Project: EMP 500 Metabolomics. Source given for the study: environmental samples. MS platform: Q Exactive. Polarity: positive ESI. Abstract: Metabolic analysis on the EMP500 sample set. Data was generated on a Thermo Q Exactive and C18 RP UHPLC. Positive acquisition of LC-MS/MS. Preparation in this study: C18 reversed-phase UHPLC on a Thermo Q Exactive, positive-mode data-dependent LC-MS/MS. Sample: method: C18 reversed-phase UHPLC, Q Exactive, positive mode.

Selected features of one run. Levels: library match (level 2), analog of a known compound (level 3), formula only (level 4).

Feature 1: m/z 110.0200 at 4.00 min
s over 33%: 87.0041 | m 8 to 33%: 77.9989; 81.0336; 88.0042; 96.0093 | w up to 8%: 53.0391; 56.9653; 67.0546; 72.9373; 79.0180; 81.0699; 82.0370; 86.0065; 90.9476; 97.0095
No annotation.

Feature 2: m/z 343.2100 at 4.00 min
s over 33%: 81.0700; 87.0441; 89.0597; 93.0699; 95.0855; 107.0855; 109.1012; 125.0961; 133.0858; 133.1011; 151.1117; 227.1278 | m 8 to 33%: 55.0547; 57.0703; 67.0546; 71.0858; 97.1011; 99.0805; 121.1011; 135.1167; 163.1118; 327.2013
Ion C18H31O6+, likely [M+H]+ of C18H30O6; structure open. (p = 0.92).
Peak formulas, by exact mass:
m/z 227.1278 C12H19O4+ loss of C6H12O2
m/z 163.1118 C11H15O+ loss of C7H16O5
m/z 151.1117 C10H15O+ loss of C8H16O5
m/z 135.1167 C10H15+
m/z 133.1011 C10H13+
m/z 133.0858 C6H13O3+
m/z 125.0961 C8H13O+
m/z 121.1011 C9H13+
m/z 109.1012 C8H13+
m/z 107.0855 C8H11+
m/z 99.0805 C6H11O+
m/z 97.1011 C7H13+
m/z 95.0855 C7H11+
m/z 93.0699 C7H9+
m/z 89.0597 C4H9O2+
m/z 87.0441 C4H7O2+
m/z 81.0700 C6H9+
m/z 71.0858 C5H11+
m/z 67.0546 C5H7+
m/z 57.0703 C4H9+
m/z 55.0547 C4H7+

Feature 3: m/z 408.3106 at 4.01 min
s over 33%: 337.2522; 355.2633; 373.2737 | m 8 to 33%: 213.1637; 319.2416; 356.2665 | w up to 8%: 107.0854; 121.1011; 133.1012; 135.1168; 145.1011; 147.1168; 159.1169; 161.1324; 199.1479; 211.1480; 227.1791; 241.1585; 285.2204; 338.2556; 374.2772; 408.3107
Ion formula C24H42NO4+; adduct and structure open. Class: Steroids and steroid derivatives. (p = 1.00).
Peak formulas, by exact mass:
m/z 408.3107 C24H42NO4+ (precursor)
m/z 373.2737 C24H37O3+ loss of H2O + NH3
m/z 355.2633 C24H35O2+ loss of 2 H2O + NH3
m/z 337.2522 C24H33O+ loss of H9NO3
m/z 319.2416 C24H31+ loss of H11NO4
m/z 213.1637 C16H21+ loss of C8H21NO4
m/z 159.1169 C12H15+
m/z 107.0854 C8H11+

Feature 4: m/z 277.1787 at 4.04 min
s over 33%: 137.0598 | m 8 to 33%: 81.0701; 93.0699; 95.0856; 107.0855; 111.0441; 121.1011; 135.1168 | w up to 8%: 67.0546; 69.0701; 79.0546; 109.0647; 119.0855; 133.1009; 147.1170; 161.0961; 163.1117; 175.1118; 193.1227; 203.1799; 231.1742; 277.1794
Ion formula C17H25O3+; adduct and structure open. (p = 1.00).
Peak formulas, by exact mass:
m/z 277.1794 C17H25O3+ (precursor)
m/z 231.1742 C16H23O+ loss of CH2O2
m/z 203.1799 C15H23+ loss of C2H2O3
m/z 193.1227 C12H17O2+ loss of C5H8O
m/z 175.1118 C12H15O+ loss of C5H10O2
m/z 163.1117 C11H15O+ loss of C6H10O2
m/z 161.0961 C11H13O+ loss of C6H12O2
m/z 147.1170 C11H15+ loss of C6H10O3
m/z 137.0598 C8H9O2+ loss of C9H16O
m/z 135.1168 C10H15+ loss of C7H10O3
m/z 133.1009 C10H13+ loss of C7H12O3
m/z 121.1011 C9H13+ loss of C8H12O3
m/z 119.0855 C9H11+ loss of C8H14O3
m/z 111.0441 C6H7O2+ loss of C11H18O
m/z 109.0647 C7H9O+ loss of C10H16O2
m/z 107.0855 C8H11+ loss of C9H14O3
m/z 95.0856 C7H11+ loss of C10H14O3
m/z 93.0699 C7H9+ loss of C10H16O3
m/z 81.0701 C6H9+ loss of C11H16O3
m/z 79.0546 C6H7+ loss of C11H18O3
m/z 69.0701 C5H9+
m/z 67.0546 C5H7+

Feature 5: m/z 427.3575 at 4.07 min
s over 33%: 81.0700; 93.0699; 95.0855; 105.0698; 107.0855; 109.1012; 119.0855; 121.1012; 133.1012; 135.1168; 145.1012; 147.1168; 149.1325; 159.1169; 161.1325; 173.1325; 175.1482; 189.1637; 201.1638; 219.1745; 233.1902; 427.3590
Ion formula C29H47O2+; adduct and structure open. Class: Prenol lipids. (p = 1.00).
Peak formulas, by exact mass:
m/z 427.3590 C29H47O2+ (precursor)
m/z 233.1902 C16H25O+ loss of C13H22O
m/z 219.1745 C15H23O+
m/z 201.1638 C15H21+
m/z 189.1637 C14H21+
m/z 175.1482 C13H19+
m/z 173.1325 C13H17+
m/z 161.1325 C12H17+
m/z 159.1169 C12H15+
m/z 149.1325 C11H17+
m/z 147.1168 C11H15+
m/z 145.1012 C11H13+
m/z 135.1168 C10H15+
m/z 133.1012 C10H13+
m/z 121.1012 C9H13+
m/z 119.0855 C9H11+
m/z 109.1012 C8H13+
m/z 107.0855 C8H11+
m/z 105.0698 C8H9+
m/z 95.0855 C7H11+
m/z 93.0699 C7H9+
m/z 81.0700 C6H9+

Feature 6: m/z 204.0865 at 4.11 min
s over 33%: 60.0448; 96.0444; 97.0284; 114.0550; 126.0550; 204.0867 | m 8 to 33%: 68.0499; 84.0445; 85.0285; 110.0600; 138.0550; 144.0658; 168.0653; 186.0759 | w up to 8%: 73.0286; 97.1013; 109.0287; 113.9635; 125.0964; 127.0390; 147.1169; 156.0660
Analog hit: Glucosamine | NC1C(O)OC(CO)C(O)C1O | [M+H-H2O]+ | delta +42.0106 | +C2H2O. That gives C8H14NO5+. Treat the relationship as a lead only.
Peak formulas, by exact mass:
m/z 204.0867 C8H14NO5+ (precursor)
m/z 186.0759 C8H12NO4+ loss of H2O
m/z 168.0653 C8H10NO3+ loss of 2 H2O
m/z 156.0660 C7H10NO3+ loss of CH4O2
m/z 144.0658 C6H10NO3+ loss of C2H4O2
m/z 138.0550 C7H8NO2+ loss of CH6O3
m/z 127.0390 C6H7O3+ loss of C2H7NO2
m/z 126.0550 C6H8NO2+ loss of C2H6O3
m/z 114.0550 C5H8NO2+ loss of C3H6O3
m/z 110.0600 C6H8NO+ loss of C2H6O4
m/z 109.0287 C6H5O2+ loss of C2H9NO3
m/z 97.0284 C5H5O2+ loss of C3H9NO3
m/z 96.0444 C5H6NO+ loss of C3H8O4
m/z 85.0285 C4H5O2+ loss of C4H9NO3
m/z 84.0445 C4H6NO+ loss of C4H8O4
m/z 73.0286 C3H5O2+ loss of C5H9NO3
m/z 68.0499 C4H6N+ loss of C4H8O5
m/z 60.0448 C2H6NO+ loss of C6H8O4

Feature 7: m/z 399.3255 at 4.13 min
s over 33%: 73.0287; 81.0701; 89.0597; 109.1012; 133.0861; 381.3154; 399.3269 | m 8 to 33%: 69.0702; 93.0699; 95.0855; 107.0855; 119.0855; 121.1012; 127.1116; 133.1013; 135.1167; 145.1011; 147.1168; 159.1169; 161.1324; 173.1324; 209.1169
Ion formula C27H43O2+; adduct and structure open. Class: Steroids and steroid derivatives. (p = 1.00).
Peak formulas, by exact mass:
m/z 399.3269 C27H43O2+ (precursor)
m/z 381.3154 C27H41O+ loss of H2O
m/z 173.1324 C13H17+
m/z 161.1324 C12H17+
m/z 159.1169 C12H15+
m/z 147.1168 C11H15+
m/z 145.1011 C11H13+
m/z 135.1167 C10H15+
m/z 133.1013 C10H13+
m/z 127.1116 C8H15O+
m/z 121.1012 C9H13+
m/z 119.0855 C9H11+
m/z 109.1012 C8H13+
m/z 107.0855 C8H11+
m/z 95.0855 C7H11+
m/z 93.0699 C7H9+
m/z 81.0701 C6H9+
m/z 73.0287 C3H5O2+
m/z 69.0702 C5H9+

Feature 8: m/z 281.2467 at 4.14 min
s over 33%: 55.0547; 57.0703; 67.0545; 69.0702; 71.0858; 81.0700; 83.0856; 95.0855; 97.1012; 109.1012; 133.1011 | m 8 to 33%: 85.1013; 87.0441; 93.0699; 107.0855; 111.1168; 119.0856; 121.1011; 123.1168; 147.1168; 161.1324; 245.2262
Ion formula C18H33O2+; adduct and structure open. Class: Fatty Acyls. (p = 1.00).
Peak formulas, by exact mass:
m/z 245.2262 C18H29+ loss of 2 H2O
m/z 147.1168 C11H15+ loss of C7H18O2
m/z 133.1011 C10H13+ loss of C8H20O2
m/z 123.1168 C9H15+ loss of C9H18O2
m/z 121.1011 C9H13+ loss of C9H20O2
m/z 119.0856 C9H11+ loss of C9H22O2
m/z 111.1168 C8H15+ loss of C10H18O2
m/z 109.1012 C8H13+ loss of C10H20O2
m/z 107.0855 C8H11+ loss of C10H22O2
m/z 97.1012 C7H13+ loss of C11H20O2
m/z 95.0855 C7H11+ loss of C11H22O2
m/z 93.0699 C7H9+ loss of C11H24O2
m/z 87.0441 C4H7O2+ loss of C14H26
m/z 85.1013 C6H13+ loss of C12H20O2
m/z 83.0856 C6H11+ loss of C12H22O2
m/z 81.0700 C6H9+
m/z 71.0858 C5H11+
m/z 69.0702 C5H9+
m/z 67.0545 C5H7+
m/z 57.0703 C4H9+
m/z 55.0547 C4H7+

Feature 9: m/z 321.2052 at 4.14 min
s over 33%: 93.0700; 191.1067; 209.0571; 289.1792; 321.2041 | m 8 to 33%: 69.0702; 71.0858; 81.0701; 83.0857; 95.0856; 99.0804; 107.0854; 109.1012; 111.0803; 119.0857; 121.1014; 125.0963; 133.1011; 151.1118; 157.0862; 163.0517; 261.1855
Ion formula C19H29O4+; adduct and structure open. (p = 0.99).
Peak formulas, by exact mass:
m/z 321.2041 C19H29O4+ (precursor)
m/z 289.1792 C18H25O3+ loss of CH4O
m/z 261.1855 C17H25O2+ loss of C2H4O2
m/z 191.1067 C12H15O2+ loss of C7H14O2
m/z 157.0862 C8H13O3+ loss of C11H16O
m/z 151.1118 C10H15O+ loss of C9H14O3
m/z 133.1011 C10H13+ loss of C9H16O4
m/z 125.0963 C8H13O+ loss of C11H16O3
m/z 121.1014 C9H13+
m/z 119.0857 C9H11+
m/z 111.0803 C7H11O+
m/z 109.1012 C8H13+
m/z 107.0854 C8H11+
m/z 99.0804 C6H11O+
m/z 95.0856 C7H11+
m/z 93.0700 C7H9+
m/z 83.0857 C6H11+
m/z 81.0701 C6H9+
m/z 71.0858 C5H11+
m/z 69.0702 C5H9+

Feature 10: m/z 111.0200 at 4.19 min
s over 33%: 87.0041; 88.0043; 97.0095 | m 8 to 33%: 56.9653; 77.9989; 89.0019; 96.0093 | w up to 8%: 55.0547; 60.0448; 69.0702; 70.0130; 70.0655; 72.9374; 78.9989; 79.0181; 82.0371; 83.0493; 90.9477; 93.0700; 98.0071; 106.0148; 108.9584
Not annotated.

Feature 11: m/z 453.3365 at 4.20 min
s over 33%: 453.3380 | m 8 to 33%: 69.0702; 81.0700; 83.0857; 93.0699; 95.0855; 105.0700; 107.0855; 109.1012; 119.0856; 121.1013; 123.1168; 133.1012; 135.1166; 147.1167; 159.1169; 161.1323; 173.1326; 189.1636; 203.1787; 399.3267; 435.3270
Ion formula C30H45O3+; adduct and structure open. (p = 1.00).
Peak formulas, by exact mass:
m/z 453.3380 C30H45O3+ (precursor)
m/z 435.3270 C30H43O2+ loss of H2O
m/z 399.3267 C27H43O2+ loss of C3H2O
m/z 203.1787 C15H23+
m/z 189.1636 C14H21+
m/z 173.1326 C13H17+
m/z 161.1323 C12H17+
m/z 159.1169 C12H15+
m/z 147.1167 C11H15+
m/z 135.1166 C10H15+
m/z 133.1012 C10H13+
m/z 123.1168 C9H15+
m/z 121.1013 C9H13+
m/z 119.0856 C9H11+
m/z 109.1012 C8H13+
m/z 107.0855 C8H11+
m/z 105.0700 C8H9+
m/z 95.0855 C7H11+
m/z 93.0699 C7H9+
m/z 83.0857 C6H11+
m/z 81.0700 C6H9+
m/z 69.0702 C5H9+

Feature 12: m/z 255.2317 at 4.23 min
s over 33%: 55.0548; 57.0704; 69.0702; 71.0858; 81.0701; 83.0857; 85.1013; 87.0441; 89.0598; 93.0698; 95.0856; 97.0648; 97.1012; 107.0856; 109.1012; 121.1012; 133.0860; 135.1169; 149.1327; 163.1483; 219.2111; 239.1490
Ion formula C16H31O2+; adduct and structure open. Class: Fatty Acyls. (p = 1.00).
Peak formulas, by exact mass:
m/z 219.2111 C16H27+ loss of 2 H2O
m/z 135.1169 C10H15+ loss of C6H16O2
m/z 121.1012 C9H13+ loss of C7H18O2
m/z 109.1012 C8H13+ loss of C8H18O2
m/z 107.0856 C8H11+ loss of C8H20O2
m/z 97.1012 C7H13+ loss of C9H18O2
m/z 97.0648 C6H9O+ loss of C10H22O
m/z 95.0856 C7H11+ loss of C9H20O2
m/z 93.0698 C7H9+ loss of C9H22O2
m/z 87.0441 C4H7O2+ loss of C12H24
m/z 85.1013 C6H13+ loss of C10H18O2
m/z 83.0857 C6H11+ loss of C10H20O2
m/z 81.0701 C6H9+ loss of C10H22O2
m/z 71.0858 C5H11+ loss of C11H20O2
m/z 69.0702 C5H9+ loss of C11H22O2
m/z 57.0704 C4H9+ loss of C12H22O2
m/z 55.0548 C4H7+

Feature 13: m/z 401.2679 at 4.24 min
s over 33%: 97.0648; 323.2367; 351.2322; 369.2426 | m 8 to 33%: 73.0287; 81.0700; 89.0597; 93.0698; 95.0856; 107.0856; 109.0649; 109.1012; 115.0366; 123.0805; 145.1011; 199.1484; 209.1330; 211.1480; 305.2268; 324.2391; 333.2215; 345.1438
Ion formula C25H37O4+; adduct and structure open. Class: Steroids and steroid derivatives. (p = 0.99).
Peak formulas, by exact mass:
m/z 369.2426 C24H33O3+ loss of CH4O
m/z 351.2322 C24H31O2+ loss of CH6O2
m/z 333.2215 C24H29O+ loss of CH8O3
m/z 323.2367 C23H31O+ loss of C2H6O3
m/z 305.2268 C23H29+ loss of C2H8O4
m/z 211.1480 C16H19+ loss of C9H18O4
m/z 209.1330 C16H17+ loss of C9H20O4
m/z 199.1484 C15H19+
m/z 145.1011 C11H13+
m/z 123.0805 C8H11O+
m/z 109.1012 C8H13+
m/z 109.0649 C7H9O+
m/z 107.0856 C8H11+
m/z 97.0648 C6H9O+
m/z 95.0856 C7H11+
m/z 93.0698 C7H9+
m/z 81.0700 C6H9+
m/z 73.0287 C3H5O2+

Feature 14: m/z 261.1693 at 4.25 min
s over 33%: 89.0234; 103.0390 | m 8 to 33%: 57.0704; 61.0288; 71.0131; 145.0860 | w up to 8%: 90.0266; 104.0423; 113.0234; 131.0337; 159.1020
Ion C13H25O5+, likely [M+H]+ of C13H24O5; structure open. (p = 0.83).
Peak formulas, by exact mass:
m/z 145.0860 C7H13O3+ loss of C6H12O2
m/z 103.0390 C4H7O3+ loss of C9H18O2
m/z 89.0234 C3H5O3+ loss of C10H20O2
m/z 71.0131 C3H3O2+ loss of C10H22O3
m/z 61.0288 C2H5O2+
m/z 57.0704 C4H9+

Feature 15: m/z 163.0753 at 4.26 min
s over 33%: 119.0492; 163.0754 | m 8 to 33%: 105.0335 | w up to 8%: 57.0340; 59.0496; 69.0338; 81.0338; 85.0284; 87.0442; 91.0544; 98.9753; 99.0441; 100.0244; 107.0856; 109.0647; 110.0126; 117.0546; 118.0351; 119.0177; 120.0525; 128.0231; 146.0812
Ion formula C10H11O2+; adduct and structure open. May be an in-source fragment. (p = 1.00).
Peak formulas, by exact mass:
m/z 163.0754 C10H11O2+ (precursor)
m/z 119.0492 C8H7O+ loss of C2H4O
m/z 105.0335 C7H5O+ loss of C3H6O
m/z 99.0441 C5H7O2+ loss of C5H4
m/z 87.0442 C4H7O2+ loss of C6H4
m/z 85.0284 C4H5O2+ loss of C6H6
m/z 69.0338 C4H5O+ loss of C6H6O
m/z 57.0340 C3H5O+ loss of C7H6O

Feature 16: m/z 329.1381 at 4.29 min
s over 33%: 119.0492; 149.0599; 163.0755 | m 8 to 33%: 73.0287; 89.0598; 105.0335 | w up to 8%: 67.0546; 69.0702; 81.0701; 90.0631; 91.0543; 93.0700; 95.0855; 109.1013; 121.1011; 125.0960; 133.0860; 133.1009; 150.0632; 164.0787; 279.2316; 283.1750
Ion C19H21O5+, likely [M+H]+ of C19H20O5; structure open. Class: Benzene and substituted derivatives. (p = 0.97).
Peak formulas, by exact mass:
m/z 163.0755 C10H11O2+ loss of C9H10O3
m/z 149.0599 C9H9O2+ loss of C10H12O3
m/z 125.0960 C8H13O+
m/z 119.0492 C8H7O+
m/z 109.1013 C8H13+
m/z 105.0335 C7H5O+
m/z 95.0855 C7H11+
m/z 81.0701 C6H9+
m/z 73.0287 C3H5O2+

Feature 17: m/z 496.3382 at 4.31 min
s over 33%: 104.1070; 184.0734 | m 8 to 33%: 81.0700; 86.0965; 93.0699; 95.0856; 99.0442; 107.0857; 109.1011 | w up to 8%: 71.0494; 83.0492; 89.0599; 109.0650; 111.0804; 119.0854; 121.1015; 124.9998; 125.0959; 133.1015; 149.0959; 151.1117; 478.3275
[M+H]+ of LPC 16:0, C24H50NO7P (rule-based lipid annotation).
Peak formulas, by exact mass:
m/z 478.3275 C24H49NO6P+ loss of H2O
m/z 184.0734 C5H15NO4P+
m/z 151.1117 C10H15O+
m/z 149.0959 C10H13O+
m/z 133.1015 C10H13+
m/z 125.0959 C8H13O+
m/z 124.9998 C2H6O4P+
m/z 121.1015 C9H13+
m/z 119.0854 C9H11+
m/z 111.0804 C7H11O+
m/z 109.1011 C8H13+
m/z 109.0650 C7H9O+
m/z 107.0857 C8H11+
m/z 104.1070 C5H14NO+
m/z 99.0442 C5H7O2+
m/z 95.0856 C7H11+
m/z 93.0699 C7H9+
m/z 86.0965 C5H12N+
m/z 83.0492 C5H7O+
m/z 81.0700 C6H9+
m/z 71.0494 C4H7O+

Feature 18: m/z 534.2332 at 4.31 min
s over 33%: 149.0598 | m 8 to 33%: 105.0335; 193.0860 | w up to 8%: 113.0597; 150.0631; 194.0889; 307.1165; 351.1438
Ion C27H36NO10+, likely [M+NH4]+ of C27H32O10; structure open. Class: Benzene and substituted derivatives. (p = 0.97).
Ranked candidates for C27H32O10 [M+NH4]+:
20% O=C(CCCC(=O)OCCOCCOC(=O)c1ccccc1)OCCOCCOC(=O)c1ccccc1 (in silico)
80% something else
Peak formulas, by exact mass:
m/z 193.0860 C11H13O3+
m/z 149.0598 C9H9O2+
m/z 105.0335 C7H5O+

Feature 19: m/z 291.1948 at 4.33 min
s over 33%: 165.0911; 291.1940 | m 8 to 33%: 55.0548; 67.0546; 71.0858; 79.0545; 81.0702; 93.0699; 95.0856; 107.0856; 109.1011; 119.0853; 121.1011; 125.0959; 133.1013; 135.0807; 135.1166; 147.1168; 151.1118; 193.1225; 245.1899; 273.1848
Level 3: related to FA 18:4, with +O -H2 (+13.9793 Da). Formula C18H26O3, [M+H]+. Treat the relationship as a lead only.
Peak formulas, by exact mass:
m/z 291.1940 C18H27O3+ (precursor)
m/z 273.1848 C18H25O2+ loss of H2O
m/z 193.1225 C12H17O2+ loss of C6H10O
m/z 165.0911 C10H13O2+ loss of C8H14O
m/z 151.1118 C10H15O+ loss of C8H12O2
m/z 147.1168 C11H15+ loss of C7H12O3
m/z 135.1166 C10H15+ loss of C8H12O3
m/z 135.0807 C9H11O+ loss of C9H16O2
m/z 133.1013 C10H13+ loss of C8H14O3
m/z 121.1011 C9H13+ loss of C9H14O3
m/z 119.0853 C9H11+ loss of C9H16O3
m/z 109.1011 C8H13+ loss of C10H14O3
m/z 107.0856 C8H11+ loss of C10H16O3
m/z 95.0856 C7H11+ loss of C11H16O3
m/z 93.0699 C7H9+ loss of C11H18O3
m/z 81.0702 C6H9+
m/z 79.0545 C6H7+
m/z 71.0858 C5H11+
m/z 67.0546 C5H7+
m/z 55.0548 C4H7+

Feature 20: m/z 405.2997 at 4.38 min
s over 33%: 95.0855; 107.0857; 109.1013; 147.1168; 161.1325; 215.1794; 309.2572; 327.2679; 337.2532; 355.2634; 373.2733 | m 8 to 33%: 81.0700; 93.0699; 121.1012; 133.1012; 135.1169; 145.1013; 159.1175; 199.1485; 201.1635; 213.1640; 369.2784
Tentative: methyl (3alpha)-3-hydroxy-12-oxocholan-24-oate (C25H40O4, [M+H]+), C1C(=O)C2(C)C(C(C)CCC(=O)OC)CCC2C2CCC3CC(O)CCC3(C)C12, or a close isomer. (Lipids and lipid-like molecules / Steroids and steroid derivatives).
Peak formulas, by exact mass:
m/z 373.2733 C24H37O3+ loss of CH4O
m/z 369.2784 C25H37O2+ loss of 2 H2O
m/z 355.2634 C24H35O2+ loss of CH6O2
m/z 337.2532 C24H33O+ loss of CH8O3
m/z 327.2679 C23H35O+ loss of C2H6O3
m/z 309.2572 C23H33+ loss of C2H8O4
m/z 215.1794 C16H23+ loss of C9H18O4
m/z 213.1640 C16H21+ loss of C9H20O4
m/z 201.1635 C15H21+
m/z 199.1485 C15H19+
m/z 161.1325 C12H17+
m/z 159.1175 C12H15+
m/z 147.1168 C11H15+
m/z 145.1013 C11H13+
m/z 135.1169 C10H15+
m/z 133.1012 C10H13+
m/z 121.1012 C9H13+
m/z 109.1013 C8H13+
m/z 107.0857 C8H11+
m/z 95.0855 C7H11+
m/z 93.0699 C7H9+
m/z 81.0700 C6H9+
